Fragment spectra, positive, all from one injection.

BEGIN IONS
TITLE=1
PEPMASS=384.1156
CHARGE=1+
120.080 1
130.049 1
136.062 15 C5H6N5+ protonated adenine
137.064 2
148.060 2
162.078 21 C7H8N5+
163.078 1
188.056 15 C8H6N5O+ (C6H12O7 lost)
192.053 14
206.067 12
216.054 2
220.117 1
222.133 1
234.062 16
235.066 2
252.072 100 C9H10N5O4+ (piece *n1cnc2c(NC(CC(=O)O)C(=O)O)ncnc21)
253.076 10
254.081 1
384.118 3 C14H18N5O8+ (precursor)
END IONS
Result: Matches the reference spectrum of S-N6-succinyladenosine. Formula C14H17N5O8, ion [M+H]+, structure O=C(O)CC(Nc1ncnc2c1ncn2C1OC(CO)C(O)C1O)C(=O)O. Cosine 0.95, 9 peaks. Observed at 43 s.

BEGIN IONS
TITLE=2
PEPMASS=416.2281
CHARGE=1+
81.070 3
84.082 3
86.096 4
99.044 4 C5H7O2+
102.092 11 C5H12NO+
110.072 5
115.038 8
123.117 26 C9H15+
124.120 2
129.104 2
145.049 19 C6H9O4+
149.023 3
159.065 30 C7H11O4+
162.077 4
176.094 6
186.126 2
188.070 4
202.107 76 C9H16NO4+
203.111 8
216.123 100 C10H18NO4+
217.126 13
218.127 2
223.160 2
228.123 7 C11H18NO4+ (C9H16O4 lost)
242.137 7
284.191 2
298.201 2
416.227 23 C20H34NO8+ (precursor)
END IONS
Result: Ion C20H34NO8+, likely [M+H]+ of C20H33NO8; structure open. Observed at 206 s.
Possible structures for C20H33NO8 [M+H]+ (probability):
  COC(=O)CCC(=O)OCCN1C(C)(C)CC(OC(=O)CCC(=O)O)CC1(C)C (in silico), p=17%
  something else, p=83%

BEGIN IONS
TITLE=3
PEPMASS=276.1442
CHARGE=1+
72.083 10
86.061 17 C4H8NO+ (C8H14O5 lost)
86.098 46
87.031 13
88.041 8
97.029 20 C5H5O2+ (C7H17NO4 lost)
98.097 13 C6H12N+ (C6H10O6 lost)
112.039 17 C5H6NO2+ (C7H16O4 lost)
115.038 9 C5H7O3+ (C7H15NO3 lost)
127.039 12 C6H7O3+ (C6H15NO3 lost)
128.107 27 C7H14NO+ (C5H8O5 lost)
130.048 16
131.084 11
132.102 29 C6H14NO2+ (C6H8O4 lost)
143.058 18
143.118 33
146.083 13
159.115 12
161.068 33
164.107 11 C10H14NO+ (C2H8O5 lost)
170.119 10
171.151 10
212.129 54 C11H18NO3+ (CH2O2 + H2O lost)
216.122 15
230.139 100 C11H20NO4+ (CH2O2 lost)
231.144 10
258.135 19 C12H20NO5+ (H2O lost)
276.145 16 C12H22NO6+ (precursor)
END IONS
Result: Composition C12H22NO6+; not identified further. Observed at 26 s.
Possible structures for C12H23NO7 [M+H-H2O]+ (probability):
  CC(C)CC(NCC(=O)C(O)C(O)C(O)CO)C(=O)O, p=17%
  CC(C)CC(NC(C=O)C(O)C(O)C(O)CO)C(=O)O, p=16%
  something else, p=67%

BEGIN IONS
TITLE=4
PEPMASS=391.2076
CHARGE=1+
116.069 12
120.080 17
149.020 5 C3H5N2O5+
164.107 7 C10H14NO+
212.128 17 C11H18NO3+ (C6H13NO5 lost)
213.131 6
219.149 8
229.156 10
230.138 100 C11H20NO4+ (C6H11NO4 lost)
231.142 11
234.989 5
242.102 5 C11H16NO5+ (C6H15NO3 lost)
248.152 8
307.165 23 C16H23N2O4+ (CH8O4 lost)
337.175 6 C17H25N2O5+ (3 H2O lost)
355.187 26 C17H27N2O6+ (2 H2O lost)
356.199 6
373.195 6 C17H29N2O7+ (H2O lost)
END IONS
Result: Ion C17H31N2O8+, likely [M+H]+ of C17H30N2O8; structure open. Likely class: Carboxylic acids and derivatives. Observed at 102 s.
Possible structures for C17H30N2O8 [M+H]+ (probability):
  CC(C)CC(NCC(=O)C(O)C(O)C(O)CO)C(=O)N1CCCC1C(=O)O (in silico), p=17%
  CCC(C)C(NCC(=O)C(O)C(O)C(O)CO)C(=O)N1CCCC1C(=O)O (in silico), p=3%
  something else, p=80%

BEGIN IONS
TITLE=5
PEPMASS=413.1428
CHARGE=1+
120.065 5 C4H10NO3+ (piece *NC(C(=O)O)C(C)O)
136.062 100 C5H6N5+ protonated adenine
137.064 9
162.040 68
163.040 3 C9H7O3+
281.099 36 C10H13N6O4+ (piece *n1cnc2c(NC(=O)NC(C(=O)O)C(C)O)ncnc21)
282.100 4
411.195 4
END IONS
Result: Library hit: N6-Threonylcarbamoyladenosine; C15H20N6O8; [M+H]+; CC(O)C(NC(=O)Nc1ncnc2c1ncn2C1OC(CO)C(O)C1O)C(=O)O. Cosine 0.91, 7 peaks. Observed at 146 s.

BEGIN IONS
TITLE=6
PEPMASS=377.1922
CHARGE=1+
84.081 3
86.097 5 C5H12N+
102.056 4
116.069 8
128.108 5
141.066 4 C6H9N2O2+
150.092 11 C9H12NO+
154.086 3
159.089 9
173.129 36 C8H17N2O2+
174.133 5
175.108 5 C7H15N2O3+
180.102 4 C10H14NO2+ (C6H15NO6 lost)
184.096 5 C9H14NO3+ (C7H15NO5 lost)
189.159 4
198.113 21 C10H16NO3+ (C6H13NO5 lost)
201.124 5 C9H17N2O3+ (C7H12O5 lost)
215.137 5
216.123 100 C10H18NO4+ (C6H11NO4 lost)
217.125 9
234.134 6 C10H20NO5+ (C6H9NO3 lost)
242.105 5
293.149 31 C15H21N2O4+ (CH8O4 lost)
294.154 4
323.160 4
341.171 25 C16H25N2O6+ (2 H2O lost)
359.185 7
375.239 16
END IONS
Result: Ion C16H29N2O8+, likely [M+H]+ of C16H28N2O8; structure open. Observed at 45 s.
Possible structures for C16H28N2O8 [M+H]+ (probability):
  CC(C)C(NCC(=O)C(O)C(O)C(O)CO)C(=O)N1CCCC1C(=O)O (in silico), p=14%
  something else, p=86%

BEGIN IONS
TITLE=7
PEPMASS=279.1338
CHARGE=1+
70.066 3
91.054 11 C7H7+ benzyl/tropylium
92.059 1
107.049 1
114.054 1
116.071 20 C5H10NO2+ (piece *N1CCCC1C(=O)O)
117.072 1
118.066 1 C8H8N+ (C6H11NO4 lost)
119.049 17 C8H7O+ (C6H12N2O3 lost)
120.054 1
120.080 2
121.066 1
136.076 100 C8H10NO+ tyrosine immonium
137.079 9
146.096 3
147.042 1
END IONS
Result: Neutral formula C14H18N2O4 ([M+H]+); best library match tyrosyl-proline, SMILES C(c1ccc(O)cc1)C(N)C(=O)N1CCCC1C(=O)O. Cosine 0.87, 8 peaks. Observed at 44 s.

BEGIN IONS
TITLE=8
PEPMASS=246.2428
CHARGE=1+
70.065 5
88.077 9
102.091 4
106.087 12
184.198 4
202.221 4
228.233 24 C14H30NO+ (H2O lost)
246.243 100 C14H32NO2+ (precursor)
END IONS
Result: Composition C14H32NO2+; not identified further. Observed at 304 s.

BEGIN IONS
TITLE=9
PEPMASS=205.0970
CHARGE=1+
91.055 6 C7H7+ (C4H6N2O2 lost)
115.054 18 C9H7+ (C2H6N2O2 lost)
116.058 3
117.059 14
118.065 92 C8H8N+ (piece *c1c[nH]c2ccccc12)
119.068 7
130.065 19 C9H8N+ indolylmethyl (quinolinium)
131.070 2
132.081 31 C9H10N+ (piece *Cc1c[nH]c2ccccc12)
133.084 2
142.065 24 C10H8N+ (CH5NO2 lost)
143.073 50 C10H9N+•
144.080 48 C10H10N+ (CH3NO2 lost)
145.084 4
146.060 100 C9H8NO+ (C2H5NO lost)
147.063 7
155.060 5
159.092 16 C10H11N2+ tryptophan immonium
160.076 3
170.060 19 C11H8NO+ (H2O + NH3 lost)
171.063 2
188.070 16 C11H10NO2+ (NH3 lost)
189.074 1
END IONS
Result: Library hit: Tryptophan; C11H12N2O2; [M+H]+; NC(Cc1c[nH]c2ccccc12)C(=O)O. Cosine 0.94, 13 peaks. Observed at 56 s.

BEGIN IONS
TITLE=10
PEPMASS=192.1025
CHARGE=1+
103.055 3 C8H7+ (C3H7NO2 lost)
106.065 11 C7H8N+ (C4H6O2 lost)
107.050 5 C7H7O+ (C4H7NO lost)
107.075 13
108.080 11 C7H10N+ (C4H4O2 lost)
110.070 3
118.043 3
134.059 27
135.043 4 C8H7O2+ (C3H7N lost)
149.084 38 C9H11NO+•
150.092 63 C9H12NO+ (C2H2O lost)
151.093 4
174.091 5 C11H12NO+ (H2O lost)
178.084 6
192.103 100 C11H14NO2+ (precursor)
END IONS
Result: Composition C11H14NO2+; not identified further. Observed at 163 s.

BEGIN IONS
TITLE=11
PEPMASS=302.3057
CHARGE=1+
88.077 7
106.087 5
284.294 14 C18H38NO+ (H2O lost)
302.306 100 C18H40NO2+ (precursor)
END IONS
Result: Composition C18H40NO2+; not identified further. Observed at 387 s.

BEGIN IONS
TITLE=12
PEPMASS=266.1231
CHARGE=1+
86.061 9 C4H8NO+ (C6H12O6 lost)
87.044 19 C4H7O2+ (C6H13NO5 lost)
90.055 5
97.028 13 C5H5O2+ (C5H15NO5 lost)
98.060 41 C5H8NO+ (C5H12O6 lost)
104.071 3 C4H10NO2+ (C6H10O5 lost)
109.028 6 C6H5O2+ (C4H15NO5 lost)
110.060 5 C6H8NO+ (C4H12O6 lost)
112.076 6
116.071 15 C5H10NO2+ (C5H10O5 lost)
124.076 4
126.055 8 C6H8NO2+ (C4H12O5 lost)
127.038 5 C6H7O3+ (C4H13NO4 lost)
128.070 36 C6H10NO2+ (C4H10O5 lost)
140.069 5
144.065 8 C6H10NO3+ (C4H10O4 lost)
146.082 4 C6H12NO3+ (C4H8O4 lost)
152.070 4 C8H10NO2+ (C2H10O5 lost)
161.069 4
164.070 9 C9H10NO2+ (CH10O5 lost)
166.085 4 C9H12NO2+ (CH8O5 lost)
182.081 22 C9H12NO3+ (CH8O4 lost)
194.081 15 C10H12NO3+ (H8O4 lost)
212.092 14 C10H14NO4+ (3 H2O lost)
230.102 42 C10H16NO5+ (2 H2O lost)
231.105 5
248.113 100 C10H18NO6+ (H2O lost)
249.115 8
END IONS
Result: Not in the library, but it fragments like a known compound (O=CC(NCC(O)C(O)CO)C(O)C(O)C(O)CO) offset by -18.0106 = -H2O. That gives C10H20NO7+. The formula is firmer than the structure. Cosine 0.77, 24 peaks. Observed at 19 s.

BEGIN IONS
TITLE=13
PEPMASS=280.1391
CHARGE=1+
72.082 3
84.082 9 C5H10N+ (C6H12O7 lost)
87.031 5
97.029 5 C5H5O2+ (C6H17NO5 lost)
102.092 4 C5H12NO+ (C6H10O6 lost)
104.053 6
112.039 8 C5H6NO2+ (C6H16O5 lost)
114.091 8 C6H12NO+ (C5H10O6 lost)
126.090 4
127.039 7 C6H7O3+ (C5H15NO4 lost)
130.086 11 C6H12NO2+ (C5H10O5 lost)
133.032 7
143.057 9
150.061 14
150.078 23
152.056 5 C4H10NO5+ (C7H12O2 lost)
154.087 6 C8H12NO2+ (C3H10O5 lost)
156.102 4
161.068 16
180.102 5 C10H14NO2+ (CH8O5 lost)
196.095 6
198.113 31 C10H16NO3+ (CH6O4 lost)
199.116 3
216.123 100 C10H18NO4+ (CH2O2 + H2O lost)
217.126 9
234.132 6
244.118 33 C11H18NO5+ (2 H2O lost)
262.128 22 C11H20NO6+ (H2O lost)
END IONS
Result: Ion C11H22NO7+, likely [M+H]+ of C11H21NO7; structure open. Observed at 22 s.
Possible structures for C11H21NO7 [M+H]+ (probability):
  CC(C)C(NCC(=O)C(O)C(O)C(O)CO)C(=O)O, p=22%
  N-(1-Deoxy-1-fructosyl)valine, CC(C)C(NCC1(O)OC(CO)C(O)C1O)C(=O)O, p=20%
  N-(1-deoxy-fructopyranos-1-yl)-valine betaine, CC(C)C(NCC1(O)OCC(O)C(O)C1O)C(=O)O, p=19%
  CC(C)C(NC(C=O)C(O)C(O)C(O)CO)C(=O)O, p=8%
  something else, p=31%

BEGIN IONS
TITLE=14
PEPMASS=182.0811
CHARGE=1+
77.039 3 C6H5+ phenyl
79.057 1
91.055 100 C7H7+ benzyl/tropylium
92.058 6
95.049 48 C6H7O+ (piece *c1ccc(O)cc1)
96.053 2
103.055 4 C8H7+ (CH5NO3 lost)
105.045 12
107.049 18 C7H7O+ hydroxybenzyl
108.054 2
108.083 1
109.064 6
110.071 1
117.057 2
118.064 7 C8H8N+ (CH2O2 + H2O lost)
119.049 72 C8H7O+ (CH5NO2 lost)
120.053 5
121.063 2
123.044 63 C7H7O2+ (C2H5NO lost)
124.047 6
135.068 2
136.076 89 C8H10NO+ tyrosine immonium
137.079 6
147.044 10 C9H7O2+ (H2O + NH3 lost)
165.056 3
END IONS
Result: Neutral formula C9H11NO3 ([M+H]+); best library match Tyrosine, SMILES NC(Cc1ccc(O)cc1)C(=O)O. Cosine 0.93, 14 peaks. May be an in-source fragment of scan 12. Observed at 22 s.

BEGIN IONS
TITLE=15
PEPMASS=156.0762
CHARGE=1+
81.047 7
82.053 18
83.062 28
84.062 3
93.046 24 C5H5N2+ (CH5NO2 lost)
94.049 2
95.060 4 C5H7N2+ (CH3NO2 lost)
110.072 100 C5H8N3+ histidine immonium
111.055 3 C5H7N2O+ (CH3NO lost)
111.073 4
156.078 3 C6H10N3O2+ (precursor)
END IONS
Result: C6H9N3O2, seen as [M+H]+. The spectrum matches histidine, NC(Cc1cnc[nH]1)C(=O)O (MSI level 2). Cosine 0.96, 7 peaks. Observed at 14 s.

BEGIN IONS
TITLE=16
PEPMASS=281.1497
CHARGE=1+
70.066 1 C4H8N+
85.030 2
91.055 13 C7H7+ (C7H14N2O4 lost)
109.065 1
116.070 9 C5H10NO2+ (C9H11NO2 lost)
118.066 2
119.049 20 C8H7O+ (C6H14N2O3 lost)
120.052 1
120.080 1
136.076 100 C8H10NO+ (C6H11NO3 lost)
137.078 8
145.051 1
146.096 6
END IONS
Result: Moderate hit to Tyrosyl-Valine, CC(C)C(NC(=O)C(N)Cc1ccc(O)cc1)C(=O)O; C14H20N2O4 as [M+H]+. The formula is firmer than the structure. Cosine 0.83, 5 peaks. Observed at 43 s.

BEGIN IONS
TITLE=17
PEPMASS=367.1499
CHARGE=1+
118.065 8 C8H8N+
130.064 25 C9H8N+
132.081 15 C9H10N+
144.081 39 C10H10N+
145.082 5
146.060 74 C9H8NO+
147.063 7
156.080 27 C11H10N+
157.082 5
159.093 6 C10H11N2+
168.080 11 C12H10N+ (C5H13NO7 lost)
170.061 9
172.061 9 C7H10NO4+ (C10H13NO3 lost)
183.091 11 C12H11N2+ (C5H12O7 lost)
184.077 6 C12H10NO+ (C5H13NO6 lost)
188.070 100 C11H10NO2+ (C6H13NO5 lost)
189.075 12
198.093 5
202.085 6
218.066 15 C8H12NO6+ (C9H11NO lost)
229.096 31 C13H13N2O2+ (C4H10O5 lost)
230.082 9 C13H12NO3+ (C4H11NO4 lost)
258.112 12 C15H16NO3+ (C2H7NO4 lost)
276.123 12 C15H18NO4+ (C2H5NO3 lost)
303.135 10 C16H19N2O4+ (CH2O2 + H2O lost)
314.104 4 C17H16NO5+ (2 H2O + NH3 lost)
332.113 26 C17H18NO6+ (H2O + NH3 lost)
349.139 8
END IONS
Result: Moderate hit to 1-beta-D-Glucopyranosyl-L-tryptophan, NC(Cc1cn(C2OC(CO)C(O)C(O)C2O)c2ccccc12)C(=O)O; C17H22N2O7 as [M+H]+. The formula is firmer than the structure. Observed at 52 s.

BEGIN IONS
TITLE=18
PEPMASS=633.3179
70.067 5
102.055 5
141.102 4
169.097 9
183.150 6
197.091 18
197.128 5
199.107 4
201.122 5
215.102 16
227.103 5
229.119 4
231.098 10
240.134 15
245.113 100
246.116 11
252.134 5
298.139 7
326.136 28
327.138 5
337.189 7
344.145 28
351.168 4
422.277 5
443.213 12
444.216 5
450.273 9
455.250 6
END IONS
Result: No annotation. Observed at 241 s.

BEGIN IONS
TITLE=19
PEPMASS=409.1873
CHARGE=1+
118.065 2
120.079 2
130.065 1
132.081 4 C9H10N+
136.075 5 C8H10NO+
143.074 1
144.080 6 C10H10N+
146.061 19 C9H8NO+
147.062 2
159.092 7 C10H11N2+
160.094 1
166.088 2
170.059 3
188.070 100 C11H10NO2+
189.073 14
205.097 20 C11H13N2O2+
206.100 2
271.132 1
END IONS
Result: Composition C22H25N4O4+; not identified further. Observed at 59 s.
Possible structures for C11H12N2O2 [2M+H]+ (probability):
  Tryptophan, NC(Cc1c[nH]c2ccccc12)C(=O)O, p=30%
  something else, p=70%

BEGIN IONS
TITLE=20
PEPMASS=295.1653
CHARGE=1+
91.055 12 C7H7+
118.066 2
119.050 16 C8H7O+ (C7H16N2O3 lost)
120.054 2
132.102 1 C6H14NO2+ (C9H9NO2 lost)
136.076 100 C8H10NO+ (C7H13NO3 lost)
137.079 8
150.079 2
END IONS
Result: [M+H]+ of H-Tyr-Leu-OH (C15H22N2O4); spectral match. CC(C)CC(NC(=O)C(N)Cc1ccc(O)cc1)C(=O)O Alternative with the same formula: H-Tyr-Ile-OH (CCC(C)C(NC(=O)C(N)Cc1ccc(O)cc1)C(=O)O). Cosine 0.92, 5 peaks. Observed at 129 s.

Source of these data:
Source given for the study: food metagenome
Mass spectrometer: maXis
This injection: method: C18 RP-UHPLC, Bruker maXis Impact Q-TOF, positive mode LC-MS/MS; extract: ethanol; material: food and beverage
Dataset: Global Foodomics dataset 3500
Keywords: food
